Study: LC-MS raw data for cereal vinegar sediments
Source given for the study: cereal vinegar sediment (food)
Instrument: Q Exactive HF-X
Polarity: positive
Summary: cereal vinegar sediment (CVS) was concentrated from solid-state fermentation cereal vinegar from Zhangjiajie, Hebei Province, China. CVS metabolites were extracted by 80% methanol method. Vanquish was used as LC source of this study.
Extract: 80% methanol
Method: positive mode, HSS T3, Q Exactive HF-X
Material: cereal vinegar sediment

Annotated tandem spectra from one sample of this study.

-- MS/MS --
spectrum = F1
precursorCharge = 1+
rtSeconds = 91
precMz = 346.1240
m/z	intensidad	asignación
95.061	0.11	C5H7N2+
103.040	0.10	C4H7O3+
110.072	0.20	C5H8N3+
124.087	0.07	C6H10N3+
149.045	0.10	C5H9O5+ loss of C8H11N3O3
156.077	0.55	C6H10N3O2+ loss of C7H10O6
166.062	0.09	C7H8N3O2+ loss of C6H12O6
168.078	0.09	C7H10N3O2+ loss of C6H10O6
184.073	0.58	C7H10N3O3+ loss of C6H10O5
190.098	1.00	C10H12N3O+ loss of C3H8O7
202.098	0.09	C11H12N3O+ loss of C2H8O7
220.109	0.25	C11H14N3O2+ loss of C2H6O6
236.104	0.17	C11H14N3O3+ loss of C2H6O5
238.119	0.49	C11H16N3O3+ loss of C2H4O5
254.114	0.54	C11H16N3O4+ loss of C2H4O4
256.129	0.11
264.099	0.10	C12H14N3O4+ loss of CH6O4
280.094	0.08	C12H14N3O5+ loss of CH6O3
282.109	0.34	C12H16N3O5+ loss of CH2O2 + H2O
300.120	0.15	C12H18N3O6+ loss of CH2O2
310.103	0.18
328.108	0.36
Result: Level 4: C13H19N3O8 | [M+H]+.

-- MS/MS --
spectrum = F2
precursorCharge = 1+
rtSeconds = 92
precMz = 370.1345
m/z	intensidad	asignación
73.029	0.14	C3H5O2+
76.040	0.13	C2H6NO2+
85.029	0.18	C4H5O2+
88.040	0.11	C3H6NO2+
97.029	0.13	C5H5O2+
117.055	0.08	C5H9O3+
127.040	0.09	C6H7O3+
145.050	0.11	C6H9O4+
154.050	0.07	C7H8NO3+
162.077	0.15	C6H12NO4+
190.071	0.16	C7H12NO5+ loss of C6H12O6
190.108	0.12	C8H16NO4+ loss of C5H8O7
202.072	0.55	C8H12NO5+ loss of C5H12O6
208.082	0.26	C7H14NO6+ loss of C6H10O5
208.118	0.19	C8H18NO5+ loss of C5H6O6
220.082	1.00	C8H14NO6+ loss of C5H10O5
238.094	0.20	C8H16NO7+ loss of C5H8O4
286.092	0.27
316.102	0.07
334.113	0.18
352.124	0.21
352.162	0.08
Result: Ion C13H24NO11+, likely [M+H]+ of C13H23NO11; structure open. (p = 0.93)

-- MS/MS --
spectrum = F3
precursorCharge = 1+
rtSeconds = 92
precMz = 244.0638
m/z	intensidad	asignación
81.034	0.06	C5H5O+ loss of C5H9NO3S
96.045	0.05	C5H6NO+ loss of C5H8O3S
105.037	0.05	C4H9OS+ loss of C6H5NO3
107.050	0.04	C7H7O+ loss of C3H7NO3S
108.045	0.04	C6H6NO+ loss of C4H8O3S
131.017	0.08	C5H7O2S+ loss of C5H7NO2
134.060	0.16	C8H8NO+ loss of C2H6O3S
136.076	0.19	C8H10NO+ loss of C2H4O3S
149.027	0.13	C5H9O3S+ loss of C5H5NO
150.055	0.06	C8H8NO2+ loss of C2H6O2S
152.035	0.34	C7H6NO3+ loss of C3H8OS
180.066	1.00	C9H10NO3+ loss of CH4OS
244.063	0.06	C10H14NO4S+ (precursor)
Result: The ion is C10H14NO4S+. (p = 0.99)

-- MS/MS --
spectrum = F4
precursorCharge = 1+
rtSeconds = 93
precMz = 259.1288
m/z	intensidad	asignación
70.066	0.11	C4H8N+ loss of C7H11NO5
96.045	0.07	C5H6NO+ loss of C6H13NO4
97.029	0.51	C5H5O2+ loss of C6H14N2O3
104.108	0.12	C5H14NO+ loss of C6H5NO4
105.111	0.18
112.040	0.09	C5H6NO2+ loss of C6H13NO3
115.087	0.45	C5H11N2O+ loss of C6H8O4
143.058	0.31
154.050	0.10	C7H8NO3+ loss of C4H11NO2
165.103	0.07	C9H13N2O+ loss of C2H6O4
166.050	0.18	C8H8NO3+ loss of C3H11NO2
178.087	0.27	C10H12NO2+ loss of CH7NO3
194.045	0.29
200.056	0.10	C8H10NO5+ loss of C3H9N
211.108	0.10	C10H15N2O3+ loss of CH4O2
212.056	0.29
213.124	0.26	C10H17N2O3+ loss of CH2O2
214.072	0.09	C9H12NO5+ loss of C2H7N
214.108	0.07	C10H16NO4+ loss of CH3NO
223.108	0.44	C11H15N2O3+ loss of 2 H2O
241.118	0.13
259.130	1.00	C11H19N2O5+ (precursor)
Result: The ion is C11H19N2O5+. (p = 0.97)

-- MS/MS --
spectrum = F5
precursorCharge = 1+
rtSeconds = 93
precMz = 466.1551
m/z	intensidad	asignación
85.029	0.12	C4H5O2+
97.029	0.05	C5H5O2+
127.040	0.05	C6H7O3+
145.050	0.05	C6H9O4+
174.056	0.05	C10H8NO2+
190.050	0.04	C10H8NO3+
192.066	0.08	C10H10NO3+
202.050	0.04	C11H8NO3+
204.066	0.05	C11H10NO3+
208.061	0.10	C10H10NO4+
220.061	0.34	C11H10NO4+
232.062	0.10	C12H10NO4+
250.072	0.33	C12H12NO5+
268.082	0.36	C12H14NO6+ loss of C6H14O7
286.093	1.00	C12H16NO7+ loss of C6H12O6
304.104	0.45	C12H18NO8+ loss of C6H10O5
368.111	0.08
448.145	0.12	C18H26NO12+ loss of H2O
Result: The ion is C18H28NO13+. Class: Organooxygen compounds. (p = 0.99)

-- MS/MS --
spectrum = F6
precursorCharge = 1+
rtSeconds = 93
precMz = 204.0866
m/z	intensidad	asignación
60.045	0.11	C2H6NO+ loss of C6H8O4
60.056	0.17
70.066	0.07	C4H8N+ loss of C4H6O5
84.045	0.22	C4H6NO+ loss of C4H8O4
85.029	0.05	C4H5O2+ loss of C4H9NO3
96.045	0.13	C5H6NO+ loss of C3H8O4
97.029	0.09	C5H5O2+ loss of C3H9NO3
98.061	0.11	C5H8NO+ loss of C3H6O4
109.029	0.04	C6H5O2+ loss of C2H9NO3
114.056	0.12	C5H8NO2+ loss of C3H6O3
126.055	0.65	C6H8NO2+ loss of C2H6O3
127.039	0.07	C6H7O3+ loss of C2H7NO2
128.071	0.37	C6H10NO2+ loss of C2H4O3
130.050	0.05	C5H8NO3+ loss of C3H6O2
138.055	1.00	C7H8NO2+ loss of CH6O3
140.071	0.07	C7H10NO2+ loss of CH2O2 + H2O
144.066	0.47	C6H10NO3+ loss of C2H4O2
158.082	0.92	C7H12NO3+ loss of CH2O2
168.066	0.24	C8H10NO3+ loss of 2 H2O
186.075	0.23
204.087	0.42	C8H14NO5+ (precursor)
Result: The ion is C8H14NO5+. (p = 1.00)

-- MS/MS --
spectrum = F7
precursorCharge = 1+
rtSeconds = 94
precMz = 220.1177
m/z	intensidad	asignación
74.061	0.02
88.076	0.31	C4H10NO+ loss of C5H8O4
97.029	0.06	C5H5O2+ loss of C4H13NO3
115.040	0.06
124.076	0.04	C7H10NO+ loss of C2H8O4
138.092	0.03	C8H12NO+ loss of CH6O4
166.087	0.04	C9H12NO2+ loss of 3 H2O
174.077	0.05
184.097	0.07	C9H14NO3+ loss of 2 H2O
202.072	0.04
202.108	0.55	C9H16NO4+ loss of H2O
220.119	1.00	C9H18NO5+ (precursor)
Result: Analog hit: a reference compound | CCNC(C=O)C(O)C(O)C(O)CO | [M+H]+ | delta +12.0000 | +C. Likely C9H17NO5, observed as [M+H]+. The scaffold is a hypothesis.

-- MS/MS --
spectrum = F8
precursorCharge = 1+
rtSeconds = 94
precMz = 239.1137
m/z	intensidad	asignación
110.072	0.07	C5H8N3+ loss of C5H7NO3
122.072	0.05	C6H8N3+ loss of C4H7NO3
144.102	0.05	C7H14NO2+ loss of C3HN3O
150.067	0.06	C7H8N3O+ loss of C3H7NO2
166.062	0.07	C7H8N3O2+ loss of C3H7NO
167.093	0.29	C7H11N4O+ loss of C3H4O2
178.062	0.05	C8H8N3O2+ loss of C2H7NO
193.109	0.06	C9H13N4O+ loss of CH2O2
195.088	1.00	C8H11N4O2+ loss of C2H4O
211.121	0.04	C9H15N4O2+ loss of CO
221.104	0.12	C10H13N4O2+ loss of H2O
239.115	0.96	C10H15N4O3+ (precursor)
Result: Ion C10H15N4O3+, likely [M+H]+ of C10H14N4O3; structure open. Class: Carboxylic acids and derivatives. (p = 0.89).
Ranked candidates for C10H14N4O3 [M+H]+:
- CC(O)C1NC(=O)C(Cc2cnc[nH]2)NC1=O (in silico), p=0.16
- something else, p=0.84

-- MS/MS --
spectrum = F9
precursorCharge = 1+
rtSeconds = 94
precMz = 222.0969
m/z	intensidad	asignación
60.045	0.04	C2H6NO+ loss of C6H10O5
84.045	0.13	C4H6NO+ loss of C4H10O5
100.076	0.04	C5H10NO+ loss of C3H6O5
102.056	0.14	C4H8NO2+ loss of C4H8O4
126.055	0.33	C6H8NO2+ loss of C2H8O4
130.050	0.14	C5H8NO3+ loss of C3H8O3
130.087	0.18	C6H12NO2+ loss of C2H4O4
132.066	0.04	C5H10NO3+ loss of C3H6O3
138.055	0.50	C7H8NO2+ loss of CH8O4
140.071	0.05	C7H10NO2+ loss of CH6O4
144.066	0.17	C6H10NO3+ loss of C2H6O3
146.082	0.08	C6H12NO3+ loss of C2H4O3
158.082	0.18	C7H12NO3+ loss of CH2O2 + H2O
168.066	0.14	C8H10NO3+ loss of 3 H2O
176.057	0.06	C6H10NO5+ loss of C2H6O
176.092	1.00	C7H14NO4+ loss of CH2O2
186.077	0.17	C8H12NO4+ loss of 2 H2O
204.088	0.21	C8H14NO5+ loss of H2O
222.099	0.24	C8H16NO6+ (precursor)
Result: Ion C8H16NO6+, likely [M+H]+ of C8H15NO6; structure open. (p = 0.98)

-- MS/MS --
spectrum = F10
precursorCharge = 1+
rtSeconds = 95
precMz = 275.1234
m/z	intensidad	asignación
84.082	0.07	C5H10N+ loss of C6H9NO6
89.072	0.10	C3H9N2O+ loss of C8H10O5
97.029	0.07	C5H5O2+ loss of C6H14N2O4
98.097	0.08	C6H12N+ loss of C5H7NO6
130.050	0.06	C5H8NO3+ loss of C6H11NO3
132.066	0.07	C5H10NO3+ loss of C6H9NO3
142.087	1.00	C7H12NO2+ loss of C4H7NO4
144.066	0.06	C6H10NO3+ loss of C5H9NO3
154.123	0.14	C9H16NO+ loss of C2H3NO5
168.066	0.09	C8H10NO3+ loss of C3H9NO3
183.049	0.06
183.076	0.07	C8H11N2O3+ loss of C3H8O3
188.092	0.45	C8H14NO4+ loss of C3H5NO2
210.076	0.10	C10H12NO4+ loss of CH7NO2
211.080	0.23
215.067	0.08	C8H11N2O5+ loss of C3H8O
230.102	0.07	C10H16NO5+ loss of CH3NO
239.104	0.08	C11H15N2O4+ loss of 2 H2O
257.084	0.08
257.115	0.19	C11H17N2O5+ loss of H2O
258.096	0.35
275.125	0.75	C11H19N2O6+ (precursor)
Result: The ion is C11H19N2O6+. (p = 0.96)

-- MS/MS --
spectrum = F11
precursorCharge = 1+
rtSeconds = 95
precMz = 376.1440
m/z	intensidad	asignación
70.066	0.15
73.029	0.07	C3H5O2+
85.029	0.10	C4H5O2+
97.029	0.06	C5H5O2+
115.039	0.13	C5H7O3+
116.071	1.00
127.039	0.05	C6H7O3+
128.071	0.07
133.050	0.86	C5H9O4+
138.055	0.06
145.050	0.05	C6H9O4+
174.076	0.08	C7H12NO4+
179.056	0.58	C6H11O6+ loss of C6H15NO6
204.099	0.16
214.071	0.05	C9H12NO5+ loss of C3H14O7
214.106	0.06
226.071	0.07
244.080	0.05
340.144	0.05
358.113	0.13
358.151	0.16
359.156	0.16
Result: The ion is C12H26NO12+. (p = 1.00)

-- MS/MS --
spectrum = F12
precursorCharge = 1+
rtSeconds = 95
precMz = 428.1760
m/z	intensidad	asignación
70.066	0.13	C4H8N+
116.071	1.00	C5H10NO2+
230.103	0.06	C10H16NO5+ loss of C6H14O7
248.114	0.20	C10H18NO6+ loss of C6H12O6
260.077	0.11
278.089	0.11	C10H16NO8+ loss of C6H14O4
392.158	0.04	C16H26NO10+ loss of 2 H2O
410.168	0.13	C16H28NO11+ loss of H2O
428.177	0.06	C16H30NO12+ (precursor)
Result: The ion is C16H30NO12+. (p = 0.99)

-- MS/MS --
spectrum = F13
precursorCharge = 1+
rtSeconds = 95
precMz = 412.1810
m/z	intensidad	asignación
69.034	0.04	C4H5O+
85.029	0.10	C4H5O2+
86.061	0.18	C4H8NO+
88.076	0.16	C4H10NO+
97.029	0.04	C5H5O2+
100.076	0.06	C5H10NO+
104.108	0.04	C5H14NO+
127.039	0.05	C6H7O3+
145.050	0.07	C6H9O4+
183.087	0.05	C6H15O6+
214.108	0.13	C10H16NO4+ loss of C6H14O7
232.082	0.05	C9H14NO6+ loss of C7H16O5
232.119	0.23	C10H18NO5+ loss of C6H12O6
250.093	0.07	C9H16NO7+ loss of C7H14O4
250.129	0.18	C10H20NO6+ loss of C6H10O5
290.125	0.04	C12H20NO7+ loss of C4H10O4
346.151	0.04	C15H24NO8+ loss of CH6O3
358.153	0.05
364.161	0.11	C15H26NO9+ loss of CH4O2
376.164	0.17
394.174	1.00	C16H28NO10+ loss of H2O
Result: Ion C16H30NO11+, likely [M+H]+ of C16H29NO11; structure open. (p = 0.96)

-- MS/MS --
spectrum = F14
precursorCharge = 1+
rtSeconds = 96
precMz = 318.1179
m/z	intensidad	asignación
70.066	0.04	C4H8N+
84.081	0.05	C5H10N+
97.029	0.03	C5H5O2+
112.076	0.05	C6H10NO+
116.071	0.04	C5H10NO2+
128.071	0.05	C6H10NO2+ loss of C7H10O6
138.055	0.06	C7H8NO2+ loss of C6H12O6
148.076	0.03	C9H10NO+ loss of C4H10O7
156.065	0.07
168.066	0.08	C8H10NO3+ loss of C5H10O5
186.076	0.06
204.097	0.03
210.075	0.03
210.086	0.03
211.073	0.03
222.077	0.03	C11H12NO4+ loss of C2H8O4
240.088	0.03	C11H14NO5+ loss of C2H6O3
253.119	0.12
282.098	0.05	C13H16NO6+ loss of 2 H2O
300.109	0.35	C13H18NO7+ loss of H2O
301.106	0.04
318.120	1.00	C13H20NO8+ (precursor)
Result: The ion is C13H20NO8+. This ion alone may not settle the call. (p = 0.96)

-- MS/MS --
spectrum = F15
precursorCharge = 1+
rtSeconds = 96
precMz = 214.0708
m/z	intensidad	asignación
166.087	0.04
168.066	0.72	C8H10NO3+ loss of CH2O2
186.077	0.10	C8H12NO4+ loss of CO
196.061	0.04	C9H10NO4+ loss of H2O
196.097	0.03
214.071	1.00	C9H12NO5+ (precursor)
Result: The ion is C9H12NO5+. (p = 1.00)

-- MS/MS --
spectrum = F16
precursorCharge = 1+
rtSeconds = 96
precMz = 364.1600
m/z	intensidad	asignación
57.034	0.05	C3H5O+
70.066	0.04	C4H8N+
73.029	0.11	C3H5O2+
88.040	0.03	C3H6NO2+
97.029	0.04	C5H5O2+
128.071	0.04	C6H10NO2+
202.108	0.05	C9H16NO4+ loss of C6H10O5
203.053	0.07
214.108	0.31	C10H16NO4+ loss of C5H10O5
232.119	0.81	C10H18NO5+ loss of C5H8O4
238.072	0.10
256.082	0.03
300.108	0.04	C13H18NO7+ loss of C2H8O2
310.094	0.03
318.120	0.05	C13H20NO8+ loss of C2H6O
328.103	0.07
328.140	0.08	C15H22NO7+ loss of 2 H2O
346.113	0.11
346.150	0.63	C15H24NO8+ loss of H2O
347.096	0.10
347.150	0.05
364.164	1.00	C15H26NO9+ (precursor)
Result: Ion C15H26NO9+, likely [M+H]+ of C15H25NO9; structure open. (p = 0.74)

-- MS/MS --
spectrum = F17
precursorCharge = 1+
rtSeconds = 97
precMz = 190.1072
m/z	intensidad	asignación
60.082	0.37	C3H10N+ loss of C5H6O4
74.061	0.02	C3H8NO+ loss of C5H8O3
85.029	0.11	C4H5O2+ loss of C4H11NO2
97.029	0.02	C5H5O2+ loss of C3H11NO2
131.034	0.12	C5H7O4+ loss of C3H9N
144.066	0.04	C6H10NO3+ loss of C2H6O
144.102	0.03	C7H14NO2+ loss of CH2O2
172.098	0.02	C8H14NO3+ loss of H2O
190.108	1.00	C8H16NO4+ (precursor)
Result: The ion is C8H16NO4+. (p = 1.00)

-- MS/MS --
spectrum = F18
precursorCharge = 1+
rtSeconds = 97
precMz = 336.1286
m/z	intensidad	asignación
73.029	0.11	C3H5O2+
116.071	0.53	C5H10NO2+
139.040	0.11	C7H7O3+ loss of C6H15NO6
150.055	0.12	C8H8NO2+ loss of C5H14O7
162.077	0.15	C6H12NO4+ loss of C7H10O5
168.066	0.50	C8H10NO3+ loss of C5H12O6
180.066	0.12	C9H10NO3+ loss of C4H12O6
186.076	0.24	C8H12NO4+ loss of C5H10O5
198.077	0.11	C9H12NO4+ loss of C4H10O5
204.086	0.57
216.087	0.18	C9H14NO5+ loss of C4H8O4
222.077	0.20	C11H12NO4+ loss of C2H10O5
240.087	0.27	C11H14NO5+ loss of C2H8O4
253.119	0.18
256.941	0.17
258.098	0.25	C11H16NO6+ loss of C2H6O3
272.118	0.12
282.097	0.17
300.109	0.64	C13H18NO7+ loss of 2 H2O
318.119	1.00	C13H20NO8+ loss of H2O
318.897	0.15
336.132	0.90	C13H22NO9+ (precursor)
Result: The ion is C13H22NO9+. (p = 0.99)

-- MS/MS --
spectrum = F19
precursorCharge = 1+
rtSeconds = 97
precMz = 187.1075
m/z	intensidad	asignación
95.061	0.03	C5H7N2+ loss of C3H8O3
98.061	0.01	C5H8NO+ loss of C3H7NO2
109.077	0.14	C6H9N2+ loss of C2H6O3
123.092	0.03	C7H11N2+ loss of CH2O2 + H2O
125.072	0.01	C6H9N2O+ loss of C2H6O2
128.071	0.01	C6H10NO2+ loss of C2H5NO
139.059	0.01
139.087	0.04	C7H11N2O+ loss of CH4O2
141.066	0.01	C6H9N2O2+ loss of C2H6O
141.103	0.02	C7H13N2O+ loss of CH2O2
142.087	0.03	C7H12NO2+ loss of CH3NO
151.087	0.11	C8H11N2O+ loss of 2 H2O
169.098	0.17	C8H13N2O2+ loss of H2O
170.082	0.10	C8H12NO3+ loss of NH3
187.108	1.00	C8H15N2O3+ (precursor)
Result: Ion C8H15N2O3+, likely [M+H]+ of C8H14N2O3; structure open. Class: Azoles. (p = 0.89)

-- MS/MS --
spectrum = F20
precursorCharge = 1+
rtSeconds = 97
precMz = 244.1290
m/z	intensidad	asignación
70.066	1.00	C4H8N+ loss of C6H10N2O4
115.087	0.04	C5H11N2O+ loss of C5H7NO3
130.050	0.11	C5H8NO3+ loss of C5H10N2O
147.077	0.59	C5H11N2O3+ loss of C5H7NO
152.035	0.05	C7H6NO3+ loss of C3H12N2O
180.066	0.14	C9H10NO3+ loss of CH8N2O
227.103	0.15	C10H15N2O4+ loss of NH3
244.131	0.41	C10H18N3O4+ (precursor)
Result: The ion is C10H18N3O4+. Class: Carboxylic acids and derivatives. (p = 1.00)

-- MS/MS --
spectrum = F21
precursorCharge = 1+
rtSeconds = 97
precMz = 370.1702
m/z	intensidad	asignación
70.066	0.14	C4H8N+
116.071	1.00	C5H10NO2+
202.071	0.06	C8H12NO5+ loss of C6H16O5
208.083	0.04	C7H14NO6+ loss of C7H14O4
212.056	0.05
220.082	0.12	C8H14NO6+ loss of C6H14O4
238.094	0.04	C8H16NO7+ loss of C6H12O3
244.082	0.04
286.093	0.06	C12H16NO7+ loss of C2H12O3
334.113	0.05
352.118	0.05
Result: The ion is C14H28NO10+. (p = 0.97)

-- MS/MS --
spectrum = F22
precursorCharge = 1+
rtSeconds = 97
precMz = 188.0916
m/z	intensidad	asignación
112.076	0.02	C6H10NO+ loss of C2H4O3
142.087	0.18	C7H12NO2+ loss of CH2O2
170.082	0.59	C8H12NO3+ loss of H2O
188.092	1.00	C8H14NO4+ (precursor)
Result: The ion is C8H14NO4+. (p = 1.00)

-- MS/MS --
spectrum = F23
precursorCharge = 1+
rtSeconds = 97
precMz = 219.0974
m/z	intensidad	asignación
84.045	0.05	C4H6NO+ loss of C4H9NO4
102.056	0.09	C4H8NO2+ loss of C4H7NO3
112.076	0.05	C6H10NO+ loss of C2H5NO4
130.050	0.16	C5H8NO3+ loss of C3H7NO2
148.061	1.00	C5H10NO4+ loss of C3H5NO
173.092	0.05	C7H13N2O3+ loss of CH2O2
184.061	0.05	C8H10NO4+ loss of H2O + NH3
201.087	0.04	C8H13N2O4+ loss of H2O
202.108	0.37
219.099	0.07	C8H15N2O5+ (precursor)
Result: Ion C8H15N2O5+, likely [M+H]+ of C8H14N2O5; structure open. (p = 1.00).
Ranked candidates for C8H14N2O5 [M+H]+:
- Alanine glutamate, CC(N)C(=O)NC(CCC(=O)O)C(=O)O, p=0.11
- something else, p=0.89

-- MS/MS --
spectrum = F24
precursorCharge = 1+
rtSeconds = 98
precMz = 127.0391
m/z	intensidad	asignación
53.039	0.08	C4H5+ loss of C2H2O3
55.019	0.05	C3H3O+ loss of C3H4O2
69.034	0.07	C4H5O+ loss of C2H2O2
70.066	0.06
71.050	0.11	C4H7O+ loss of C2O2
81.034	0.25	C5H5O+ loss of CH2O2
82.066	0.09
99.045	0.06	C5H7O2+ loss of CO
100.076	0.27
109.029	0.63	C6H5O2+ loss of H2O
127.040	1.00	C6H7O3+ (precursor)
Result: The ion is C6H7O3+. (p = 1.00)

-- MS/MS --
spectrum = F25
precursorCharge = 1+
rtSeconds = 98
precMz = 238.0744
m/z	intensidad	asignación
84.082	0.05	C5H10N+ loss of C3H6O5S
87.045	0.06	C4H7O2+ loss of C4H9NO3S
100.040	0.25	C4H6NO2+ loss of C4H10O3S
106.051	0.10	C3H8NO3+ loss of C5H8O2S
118.050	0.11	C4H8NO3+ loss of C4H8O2S
122.061	0.30	C7H8NO+ loss of CH8O4S
128.071	0.85	C6H10NO2+ loss of C2H6O3S
146.045	1.00	C5H8NO4+ loss of C3H8OS
149.027	0.31	C5H9O3S+ loss of C3H7NO2
168.065	0.05
174.077	0.29	C7H12NO4+ loss of CH4OS
174.095	0.04
190.098	0.04
192.069	0.30	C7H14NO3S+ loss of CH2O2
192.087	0.07	C7H14NO5+ loss of CH2S
193.097	0.06
202.071	0.04	C8H12NO5+ loss of H4S
220.061	0.06
220.120	0.06
238.073	0.45	C8H16NO5S+ (precursor)
Result: The ion is C8H16NO5S+. Class: Carboxylic acids and derivatives. (p = 0.98)
